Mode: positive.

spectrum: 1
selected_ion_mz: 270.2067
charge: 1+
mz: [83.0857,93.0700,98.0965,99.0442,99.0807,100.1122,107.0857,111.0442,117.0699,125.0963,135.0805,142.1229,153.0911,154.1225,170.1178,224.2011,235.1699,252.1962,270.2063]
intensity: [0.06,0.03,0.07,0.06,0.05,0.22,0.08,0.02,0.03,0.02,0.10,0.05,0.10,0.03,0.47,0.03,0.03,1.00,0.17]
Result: Likely formula C15H27NO3 ([M+H]+, ion C15H28NO3+). (p = 0.82). RT = 8.9 min.
Ranked candidates for C15H27NO3 [M+H]+: O=C(O)CCCCCCCC(=O)N1CCCCCC1 (in silico), p=12% | something else, p=88%
Assigned peaks: m/z 83.0857 C6H11+ | m/z 98.0965 C6H12N+ | m/z 99.0442 C5H7O2+ | m/z 99.0807 C6H11O+ | m/z 100.1122 C6H14N+ | m/z 107.0857 C8H11+ | m/z 135.0805 C9H11O+ | m/z 142.1229 C8H16NO+ | m/z 153.0911 C9H13O2+ | m/z 170.1178 C9H16NO2+ | m/z 252.1962 C15H26NO2+ | m/z 270.2063 C15H28NO3+ (precursor)

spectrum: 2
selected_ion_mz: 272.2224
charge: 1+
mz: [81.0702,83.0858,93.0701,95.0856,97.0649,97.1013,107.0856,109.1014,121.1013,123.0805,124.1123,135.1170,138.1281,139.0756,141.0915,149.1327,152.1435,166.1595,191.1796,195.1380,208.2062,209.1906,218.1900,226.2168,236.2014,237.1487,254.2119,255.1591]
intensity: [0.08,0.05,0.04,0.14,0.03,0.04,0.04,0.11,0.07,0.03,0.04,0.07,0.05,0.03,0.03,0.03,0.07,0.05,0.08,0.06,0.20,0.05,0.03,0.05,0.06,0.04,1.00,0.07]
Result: Likely formula C15H29NO3 ([M+H]+, ion C15H30NO3+). (p = 0.98). RT = 8.8 min.
Ranked candidates for C15H29NO3 [M+H]+: 15-amino-15-oxopentadecanoic acid, NC(=O)CCCCCCCCCCCCCC(=O)O (in silico), p=16% | something else, p=84%
Assigned peaks: m/z 81.0702 C6H9+ | m/z 83.0858 C6H11+ | m/z 95.0856 C7H11+ | m/z 109.1014 C8H13+ | m/z 121.1013 C9H13+ | m/z 124.1123 C8H14N+ | m/z 135.1170 C10H15+ | m/z 138.1281 C9H16N+ | m/z 152.1435 C10H18N+ | m/z 166.1595 C11H20N+ | m/z 191.1796 C14H23+ | m/z 195.1380 C12H19O2+ | m/z 208.2062 C14H26N+ | m/z 209.1906 C14H25O+ | m/z 226.2168 C14H28NO+ | m/z 236.2014 C15H26NO+ | m/z 254.2119 C15H28NO2+

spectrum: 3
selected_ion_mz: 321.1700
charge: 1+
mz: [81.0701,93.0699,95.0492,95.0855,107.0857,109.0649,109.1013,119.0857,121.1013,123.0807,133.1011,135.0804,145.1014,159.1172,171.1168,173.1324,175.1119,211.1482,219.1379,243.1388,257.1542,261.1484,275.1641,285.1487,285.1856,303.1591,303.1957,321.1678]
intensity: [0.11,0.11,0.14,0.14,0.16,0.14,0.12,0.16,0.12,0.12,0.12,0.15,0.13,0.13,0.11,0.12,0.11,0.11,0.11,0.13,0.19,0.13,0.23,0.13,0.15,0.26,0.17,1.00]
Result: No confident match or formula. RT = 8.1 min

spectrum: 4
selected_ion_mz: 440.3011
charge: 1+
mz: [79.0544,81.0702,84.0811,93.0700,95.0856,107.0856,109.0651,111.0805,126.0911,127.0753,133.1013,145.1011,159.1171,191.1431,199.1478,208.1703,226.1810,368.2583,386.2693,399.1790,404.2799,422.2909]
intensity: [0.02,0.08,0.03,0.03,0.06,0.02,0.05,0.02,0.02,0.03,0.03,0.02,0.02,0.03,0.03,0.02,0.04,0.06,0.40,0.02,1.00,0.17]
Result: The ion is C24H42NO6+. (p = 1.00). RT = 8.4 min.
Assigned peaks: m/z 81.0702 C6H9+ | m/z 95.0856 C7H11+ | m/z 109.0651 C7H9O+ | m/z 368.2583 C24H34NO2+ | m/z 386.2693 C24H36NO3+ | m/z 404.2799 C24H38NO4+ | m/z 422.2909 C24H40NO5+

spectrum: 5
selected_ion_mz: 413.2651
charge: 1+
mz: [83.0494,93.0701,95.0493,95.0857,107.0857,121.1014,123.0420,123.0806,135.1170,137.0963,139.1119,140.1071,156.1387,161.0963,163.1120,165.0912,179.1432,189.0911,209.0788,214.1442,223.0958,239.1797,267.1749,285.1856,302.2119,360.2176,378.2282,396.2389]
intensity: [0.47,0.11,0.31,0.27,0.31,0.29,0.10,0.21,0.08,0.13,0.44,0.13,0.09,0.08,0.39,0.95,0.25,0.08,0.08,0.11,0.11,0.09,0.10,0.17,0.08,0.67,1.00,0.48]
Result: The ion is C21H37N2O6+. (p = 0.97). RT = 8.2 min.
Assigned peaks: m/z 83.0494 C5H7O+ | m/z 93.0701 C7H9+ | m/z 95.0493 C6H7O+ | m/z 95.0857 C7H11+ | m/z 107.0857 C8H11+ | m/z 121.1014 C9H13+ | m/z 135.1170 C10H15+ | m/z 137.0963 C9H13O+ | m/z 139.1119 C9H15O+ | m/z 140.1071 C8H14NO+ | m/z 156.1387 C9H18NO+ | m/z 161.0963 C11H13O+ | m/z 163.1120 C11H15O+ | m/z 165.0912 C10H13O2+ | m/z 179.1432 C12H19O+ | m/z 189.0911 C12H13O2+ | m/z 214.1442 C11H20NO3+ | m/z 223.0958 C12H15O4+ | m/z 239.1797 C18H23+ | m/z 267.1749 C19H23O+ | m/z 285.1856 C19H25O2+ | m/z 302.2119 C19H28NO2+ | m/z 360.2176 C21H30NO4+ | m/z 378.2282 C21H32NO5+ | m/z 396.2389 C21H34NO6+

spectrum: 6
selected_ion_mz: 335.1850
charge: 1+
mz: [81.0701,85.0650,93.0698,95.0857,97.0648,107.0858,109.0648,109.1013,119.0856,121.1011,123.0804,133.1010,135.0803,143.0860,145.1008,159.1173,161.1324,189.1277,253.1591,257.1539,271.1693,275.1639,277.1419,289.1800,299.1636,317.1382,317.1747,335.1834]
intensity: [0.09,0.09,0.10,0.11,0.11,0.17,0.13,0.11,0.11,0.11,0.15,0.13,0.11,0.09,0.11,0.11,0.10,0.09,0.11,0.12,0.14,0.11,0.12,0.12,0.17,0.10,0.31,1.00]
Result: No annotation. RT = 8.1 min

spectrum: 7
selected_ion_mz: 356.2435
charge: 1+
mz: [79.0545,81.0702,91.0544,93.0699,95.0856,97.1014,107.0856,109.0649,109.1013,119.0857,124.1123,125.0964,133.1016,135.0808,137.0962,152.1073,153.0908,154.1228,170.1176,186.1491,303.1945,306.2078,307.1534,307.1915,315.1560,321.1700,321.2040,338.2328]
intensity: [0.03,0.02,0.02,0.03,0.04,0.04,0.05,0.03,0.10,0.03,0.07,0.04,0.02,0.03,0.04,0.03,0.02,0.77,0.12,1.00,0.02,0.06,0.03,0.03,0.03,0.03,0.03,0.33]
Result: Likely formula C19H33NO5 ([M+H]+, ion C19H34NO5+). (p = 0.83). RT = 8.7 min.
Assigned peaks: m/z 95.0856 C7H11+ | m/z 107.0856 C8H11+ | m/z 109.1013 C8H13+ | m/z 124.1123 C8H14N+ | m/z 137.0962 C9H13O+ | m/z 154.1228 C9H16NO+ | m/z 170.1176 C9H16NO2+ | m/z 186.1491 C10H20NO2+ | m/z 338.2328 C19H32NO4+

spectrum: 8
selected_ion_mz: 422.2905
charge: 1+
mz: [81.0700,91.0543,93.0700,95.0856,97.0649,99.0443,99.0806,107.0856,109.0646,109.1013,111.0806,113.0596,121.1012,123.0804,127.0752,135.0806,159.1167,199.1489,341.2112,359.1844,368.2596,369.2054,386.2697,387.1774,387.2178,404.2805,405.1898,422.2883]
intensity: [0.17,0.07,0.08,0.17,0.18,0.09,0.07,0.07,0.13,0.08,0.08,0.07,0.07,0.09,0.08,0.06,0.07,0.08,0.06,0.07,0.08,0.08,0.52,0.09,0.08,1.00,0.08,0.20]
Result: The ion is C24H40NO5+. (p = 0.98) Co-elutes with scan 4, which gives this ion as a fragment: possibly formed in the source. RT = 8.4 min.
Assigned peaks: m/z 81.0700 C6H9+ | m/z 91.0543 C7H7+ | m/z 93.0700 C7H9+ | m/z 95.0856 C7H11+ | m/z 97.0649 C6H9O+ | m/z 99.0443 C5H7O2+ | m/z 99.0806 C6H11O+ | m/z 107.0856 C8H11+ | m/z 109.0646 C7H9O+ | m/z 109.1013 C8H13+ | m/z 111.0806 C7H11O+ | m/z 113.0596 C6H9O2+ | m/z 121.1012 C9H13+ | m/z 127.0752 C7H11O2+ | m/z 135.0806 C9H11O+ | m/z 159.1167 C12H15+ | m/z 199.1489 C15H19+ | m/z 341.2112 C22H29O3+ | m/z 368.2596 C24H34NO2+ | m/z 386.2697 C24H36NO3+ | m/z 404.2805 C24H38NO4+ | m/z 422.2883 C24H40NO5+ (precursor)

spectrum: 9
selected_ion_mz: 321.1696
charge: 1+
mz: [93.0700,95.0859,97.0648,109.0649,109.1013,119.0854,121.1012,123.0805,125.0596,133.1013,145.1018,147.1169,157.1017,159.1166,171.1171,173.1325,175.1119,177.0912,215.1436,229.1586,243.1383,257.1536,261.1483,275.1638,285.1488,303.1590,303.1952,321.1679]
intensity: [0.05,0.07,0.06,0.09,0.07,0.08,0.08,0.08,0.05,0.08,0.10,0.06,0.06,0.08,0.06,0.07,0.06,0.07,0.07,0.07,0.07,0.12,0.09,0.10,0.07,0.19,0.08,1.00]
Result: Unassigned. RT = 8.0 min

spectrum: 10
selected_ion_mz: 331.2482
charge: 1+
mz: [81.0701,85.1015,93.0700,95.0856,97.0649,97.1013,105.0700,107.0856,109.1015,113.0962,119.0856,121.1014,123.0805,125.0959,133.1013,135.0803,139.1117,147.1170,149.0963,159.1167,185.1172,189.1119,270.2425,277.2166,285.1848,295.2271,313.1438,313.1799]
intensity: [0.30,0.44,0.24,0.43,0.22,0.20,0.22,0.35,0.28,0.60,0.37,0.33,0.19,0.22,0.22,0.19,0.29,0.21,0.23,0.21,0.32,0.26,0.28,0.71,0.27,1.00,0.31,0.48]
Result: Likely formula C18H34O5 ([M+H]+, ion C18H35O5+). (p = 0.94). RT = 8.3 min.
Assigned peaks: m/z 81.0701 C6H9+ | m/z 85.1015 C6H13+ | m/z 93.0700 C7H9+ | m/z 95.0856 C7H11+ | m/z 97.0649 C6H9O+ | m/z 97.1013 C7H13+ | m/z 105.0700 C8H9+ | m/z 107.0856 C8H11+ | m/z 109.1015 C8H13+ | m/z 113.0962 C7H13O+ | m/z 119.0856 C9H11+ | m/z 121.1014 C9H13+ | m/z 125.0959 C8H13O+ | m/z 133.1013 C10H13+ | m/z 135.0803 C9H11O+ | m/z 139.1117 C9H15O+ | m/z 147.1170 C11H15+ | m/z 149.0963 C10H13O+ | m/z 159.1167 C12H15+ | m/z 185.1172 C10H17O3+ | m/z 189.1119 C9H17O4+ | m/z 277.2166 C18H29O2+ | m/z 295.2271 C18H31O3+

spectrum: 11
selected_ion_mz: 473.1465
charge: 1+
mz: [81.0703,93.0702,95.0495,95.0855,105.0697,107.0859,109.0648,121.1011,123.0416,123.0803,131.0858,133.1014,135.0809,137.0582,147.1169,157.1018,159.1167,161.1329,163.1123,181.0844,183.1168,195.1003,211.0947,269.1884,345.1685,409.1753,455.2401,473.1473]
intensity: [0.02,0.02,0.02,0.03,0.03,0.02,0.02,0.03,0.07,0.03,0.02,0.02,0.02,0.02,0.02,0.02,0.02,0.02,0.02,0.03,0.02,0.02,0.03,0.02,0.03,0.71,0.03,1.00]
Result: Unknown. RT = 8.4 min

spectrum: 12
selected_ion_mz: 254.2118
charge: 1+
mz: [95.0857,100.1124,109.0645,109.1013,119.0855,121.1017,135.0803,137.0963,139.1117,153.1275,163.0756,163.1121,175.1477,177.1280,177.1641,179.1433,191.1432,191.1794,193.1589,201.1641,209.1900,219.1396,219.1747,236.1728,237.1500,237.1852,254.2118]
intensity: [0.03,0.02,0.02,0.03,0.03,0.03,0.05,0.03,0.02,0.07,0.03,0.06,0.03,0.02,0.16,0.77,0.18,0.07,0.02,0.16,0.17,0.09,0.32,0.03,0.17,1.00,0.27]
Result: The ion is C15H28NO2+. (p = 1.00). RT = 8.7 min.
Assigned peaks: m/z 135.0803 C9H11O+ | m/z 153.1275 C10H17O+ | m/z 177.1641 C13H21+ | m/z 179.1433 C12H19O+ | m/z 191.1432 C13H19O+ | m/z 191.1794 C14H23+ | m/z 201.1641 C15H21+ | m/z 209.1900 C14H25O+ | m/z 219.1747 C15H23O+ | m/z 237.1852 C15H25O2+ | m/z 254.2118 C15H28NO2+ (precursor)

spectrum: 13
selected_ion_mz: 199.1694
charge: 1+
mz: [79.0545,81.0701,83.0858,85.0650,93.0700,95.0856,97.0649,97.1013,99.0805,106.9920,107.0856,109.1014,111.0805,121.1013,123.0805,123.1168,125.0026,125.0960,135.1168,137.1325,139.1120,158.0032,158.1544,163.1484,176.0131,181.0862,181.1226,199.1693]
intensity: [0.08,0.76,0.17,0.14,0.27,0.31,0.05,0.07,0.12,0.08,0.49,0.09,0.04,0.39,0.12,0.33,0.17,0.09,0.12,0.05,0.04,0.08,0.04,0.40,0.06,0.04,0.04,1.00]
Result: Likely formula C12H22O2 ([M+H]+, ion C12H23O2+). (p = 0.82). RT = 8.7 min.
Assigned peaks: m/z 79.0545 C6H7+ | m/z 81.0701 C6H9+ | m/z 83.0858 C6H11+ | m/z 85.0650 C5H9O+ | m/z 93.0700 C7H9+ | m/z 95.0856 C7H11+ | m/z 97.0649 C6H9O+ | m/z 97.1013 C7H13+ | m/z 99.0805 C6H11O+ | m/z 107.0856 C8H11+ | m/z 109.1014 C8H13+ | m/z 111.0805 C7H11O+ | m/z 121.1013 C9H13+ | m/z 123.1168 C9H15+ | m/z 125.0960 C8H13O+ | m/z 135.1168 C10H15+ | m/z 137.1325 C10H17+ | m/z 139.1120 C9H15O+ | m/z 163.1484 C12H19+ | m/z 199.1693 C12H23O2+ (precursor)

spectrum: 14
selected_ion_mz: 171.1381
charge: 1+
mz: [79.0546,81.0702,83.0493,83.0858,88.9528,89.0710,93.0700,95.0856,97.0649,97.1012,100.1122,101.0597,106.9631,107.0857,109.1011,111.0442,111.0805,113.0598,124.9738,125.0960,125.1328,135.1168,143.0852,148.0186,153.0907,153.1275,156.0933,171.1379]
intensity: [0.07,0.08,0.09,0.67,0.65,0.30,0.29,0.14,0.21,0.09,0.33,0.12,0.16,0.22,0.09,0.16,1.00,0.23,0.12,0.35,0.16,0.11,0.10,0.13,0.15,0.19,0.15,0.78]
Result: Likely formula C10H18O2 ([M+H]+, ion C10H19O2+). (p = 0.97). RT = 8.7 min.
Assigned peaks: m/z 79.0546 C6H7+ | m/z 81.0702 C6H9+ | m/z 83.0493 C5H7O+ | m/z 83.0858 C6H11+ | m/z 93.0700 C7H9+ | m/z 95.0856 C7H11+ | m/z 97.0649 C6H9O+ | m/z 97.1012 C7H13+ | m/z 101.0597 C5H9O2+ | m/z 107.0857 C8H11+ | m/z 109.1011 C8H13+ | m/z 111.0805 C7H11O+ | m/z 113.0598 C6H9O2+ | m/z 125.0960 C8H13O+ | m/z 125.1328 C9H17+ | m/z 135.1168 C10H15+ | m/z 153.1275 C10H17O+ | m/z 171.1379 C10H19O2+ (precursor)

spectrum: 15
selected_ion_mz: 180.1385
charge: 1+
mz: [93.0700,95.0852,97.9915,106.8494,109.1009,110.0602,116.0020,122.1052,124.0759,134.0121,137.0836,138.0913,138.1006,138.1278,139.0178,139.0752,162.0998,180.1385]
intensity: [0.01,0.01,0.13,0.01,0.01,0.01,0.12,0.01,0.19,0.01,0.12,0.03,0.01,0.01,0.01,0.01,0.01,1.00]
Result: The ion is C11H18NO+. (p = 1.00). RT = 8.7 min.
Assigned peaks: m/z 93.0700 C7H9+ | m/z 95.0852 C7H11+ | m/z 110.0602 C6H8NO+ | m/z 124.0759 C7H10NO+ | m/z 137.0836 C8H11NO+• | m/z 138.0913 C8H12NO+ | m/z 180.1385 C11H18NO+ (precursor)

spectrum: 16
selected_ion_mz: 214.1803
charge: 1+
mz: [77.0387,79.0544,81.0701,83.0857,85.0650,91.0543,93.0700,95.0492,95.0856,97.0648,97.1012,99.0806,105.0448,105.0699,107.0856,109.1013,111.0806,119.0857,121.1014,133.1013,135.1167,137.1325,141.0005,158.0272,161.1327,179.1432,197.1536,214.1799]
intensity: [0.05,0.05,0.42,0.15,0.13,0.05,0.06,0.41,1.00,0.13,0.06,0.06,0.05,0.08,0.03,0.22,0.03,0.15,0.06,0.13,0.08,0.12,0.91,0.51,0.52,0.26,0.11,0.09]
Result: The ion is C12H24NO2+. (p = 0.91). RT = 8.6 min.
Assigned peaks: m/z 77.0387 C6H5+ | m/z 79.0544 C6H7+ | m/z 81.0701 C6H9+ | m/z 83.0857 C6H11+ | m/z 85.0650 C5H9O+ | m/z 91.0543 C7H7+ | m/z 93.0700 C7H9+ | m/z 95.0492 C6H7O+ | m/z 95.0856 C7H11+ | m/z 97.0648 C6H9O+ | m/z 97.1012 C7H13+ | m/z 99.0806 C6H11O+ | m/z 105.0699 C8H9+ | m/z 109.1013 C8H13+ | m/z 119.0857 C9H11+ | m/z 121.1014 C9H13+ | m/z 133.1013 C10H13+ | m/z 135.1167 C10H15+ | m/z 137.1325 C10H17+ | m/z 161.1327 C12H17+ | m/z 179.1432 C12H19O+ | m/z 197.1536 C12H21O2+ | m/z 214.1799 C12H24NO2+ (precursor)

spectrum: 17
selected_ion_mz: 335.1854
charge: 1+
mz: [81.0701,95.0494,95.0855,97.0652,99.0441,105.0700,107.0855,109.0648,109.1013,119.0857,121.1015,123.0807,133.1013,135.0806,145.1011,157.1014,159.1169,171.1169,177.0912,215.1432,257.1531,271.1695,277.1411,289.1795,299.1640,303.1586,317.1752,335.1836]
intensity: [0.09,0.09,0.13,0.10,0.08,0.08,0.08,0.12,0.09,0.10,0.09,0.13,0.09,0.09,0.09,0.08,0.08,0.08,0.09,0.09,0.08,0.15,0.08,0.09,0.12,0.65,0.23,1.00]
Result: Not annotated. RT = 8.3 min

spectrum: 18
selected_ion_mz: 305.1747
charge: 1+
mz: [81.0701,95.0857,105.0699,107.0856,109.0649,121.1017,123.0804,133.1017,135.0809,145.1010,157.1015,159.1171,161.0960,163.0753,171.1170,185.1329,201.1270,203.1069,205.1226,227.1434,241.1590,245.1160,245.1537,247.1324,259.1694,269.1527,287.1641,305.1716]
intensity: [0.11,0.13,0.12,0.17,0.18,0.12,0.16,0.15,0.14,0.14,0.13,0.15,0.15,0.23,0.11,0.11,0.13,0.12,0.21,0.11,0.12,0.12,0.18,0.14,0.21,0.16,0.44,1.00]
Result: Unassigned. RT = 8.0 min

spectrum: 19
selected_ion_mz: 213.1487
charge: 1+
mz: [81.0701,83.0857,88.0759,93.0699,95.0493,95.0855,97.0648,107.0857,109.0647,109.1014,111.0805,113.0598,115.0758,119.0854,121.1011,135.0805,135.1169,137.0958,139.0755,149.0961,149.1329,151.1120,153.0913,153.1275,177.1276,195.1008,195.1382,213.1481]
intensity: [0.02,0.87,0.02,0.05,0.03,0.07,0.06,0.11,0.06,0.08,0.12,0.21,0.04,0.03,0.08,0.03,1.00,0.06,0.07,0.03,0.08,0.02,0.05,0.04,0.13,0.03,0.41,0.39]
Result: Likely formula C12H20O3 ([M+H]+, ion C12H21O3+). (p = 0.78). RT = 8.7 min.
Assigned peaks: m/z 83.0857 C6H11+ | m/z 93.0699 C7H9+ | m/z 95.0855 C7H11+ | m/z 97.0648 C6H9O+ | m/z 107.0857 C8H11+ | m/z 109.0647 C7H9O+ | m/z 109.1014 C8H13+ | m/z 111.0805 C7H11O+ | m/z 113.0598 C6H9O2+ | m/z 121.1011 C9H13+ | m/z 135.1169 C10H15+ | m/z 137.0958 C9H13O+ | m/z 139.0755 C8H11O2+ | m/z 149.1329 C11H17+ | m/z 153.0913 C9H13O2+ | m/z 153.1275 C10H17O+ | m/z 177.1276 C12H17O+ | m/z 195.1382 C12H19O2+ | m/z 213.1481 C12H21O3+ (precursor)

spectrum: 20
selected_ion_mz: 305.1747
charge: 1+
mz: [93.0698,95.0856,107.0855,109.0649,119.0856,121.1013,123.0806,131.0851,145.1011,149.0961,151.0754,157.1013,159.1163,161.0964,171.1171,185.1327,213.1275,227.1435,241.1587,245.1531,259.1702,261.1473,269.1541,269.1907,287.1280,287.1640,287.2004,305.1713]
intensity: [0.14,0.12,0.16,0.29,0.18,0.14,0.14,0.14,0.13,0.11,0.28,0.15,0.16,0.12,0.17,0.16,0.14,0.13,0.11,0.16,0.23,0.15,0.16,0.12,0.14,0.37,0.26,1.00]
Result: Unknown. RT = 8.4 min

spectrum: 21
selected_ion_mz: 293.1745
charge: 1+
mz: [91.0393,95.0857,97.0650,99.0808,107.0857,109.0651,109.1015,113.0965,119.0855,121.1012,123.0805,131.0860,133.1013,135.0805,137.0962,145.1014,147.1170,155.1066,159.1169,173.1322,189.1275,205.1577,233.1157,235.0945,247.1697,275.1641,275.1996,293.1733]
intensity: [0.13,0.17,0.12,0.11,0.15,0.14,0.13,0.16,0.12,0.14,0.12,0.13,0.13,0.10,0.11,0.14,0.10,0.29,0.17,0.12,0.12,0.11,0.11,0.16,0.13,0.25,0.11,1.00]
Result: The ion is C17H25O4+. (p = 0.95). RT = 8.1 min.
Assigned peaks: m/z 91.0393 C3H7O3+ | m/z 95.0857 C7H11+ | m/z 97.0650 C6H9O+ | m/z 99.0808 C6H11O+ | m/z 107.0857 C8H11+ | m/z 109.0651 C7H9O+ | m/z 109.1015 C8H13+ | m/z 113.0965 C7H13O+ | m/z 119.0855 C9H11+ | m/z 121.1012 C9H13+ | m/z 131.0860 C10H11+ | m/z 133.1013 C10H13+ | m/z 135.0805 C9H11O+ | m/z 137.0962 C9H13O+ | m/z 145.1014 C11H13+ | m/z 147.1170 C11H15+ | m/z 155.1066 C9H15O2+ | m/z 159.1169 C12H15+ | m/z 173.1322 C13H17+ | m/z 189.1275 C13H17O+ | m/z 247.1697 C16H23O2+ | m/z 275.1641 C17H23O3+ | m/z 293.1733 C17H25O4+ (precursor)

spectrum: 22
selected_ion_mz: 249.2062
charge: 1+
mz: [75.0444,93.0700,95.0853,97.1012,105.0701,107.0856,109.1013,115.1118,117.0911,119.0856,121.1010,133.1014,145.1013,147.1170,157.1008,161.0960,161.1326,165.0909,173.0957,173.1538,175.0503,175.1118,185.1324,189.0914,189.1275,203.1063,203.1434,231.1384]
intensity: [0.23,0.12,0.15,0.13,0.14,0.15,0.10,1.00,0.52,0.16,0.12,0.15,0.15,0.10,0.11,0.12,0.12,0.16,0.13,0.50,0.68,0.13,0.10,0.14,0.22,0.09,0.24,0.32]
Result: Likely formula C13H28O4 ([M+H]+, ion C13H29O4+). Likely class: Organooxygen compounds. (p = 0.95). RT = 8.1 min.
Assigned peaks: m/z 75.0444 C3H7O2+ | m/z 93.0700 C7H9+ | m/z 95.0853 C7H11+ | m/z 97.1012 C7H13+ | m/z 105.0701 C8H9+ | m/z 107.0856 C8H11+ | m/z 109.1013 C8H13+ | m/z 115.1118 C7H15O+ | m/z 117.0911 C6H13O2+ | m/z 119.0856 C9H11+ | m/z 121.1010 C9H13+ | m/z 133.1014 C10H13+ | m/z 147.1170 C11H15+ | m/z 161.1326 C12H17+ | m/z 173.1538 C10H21O2+

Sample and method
Source given for the study: environmental samples
MS platform: Q Exactive
Preparation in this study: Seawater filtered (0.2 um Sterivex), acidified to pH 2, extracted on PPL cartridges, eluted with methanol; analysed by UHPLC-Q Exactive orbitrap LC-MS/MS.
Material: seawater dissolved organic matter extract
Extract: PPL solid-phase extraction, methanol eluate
Setting: dark incubation experiment
Time: initial
Title: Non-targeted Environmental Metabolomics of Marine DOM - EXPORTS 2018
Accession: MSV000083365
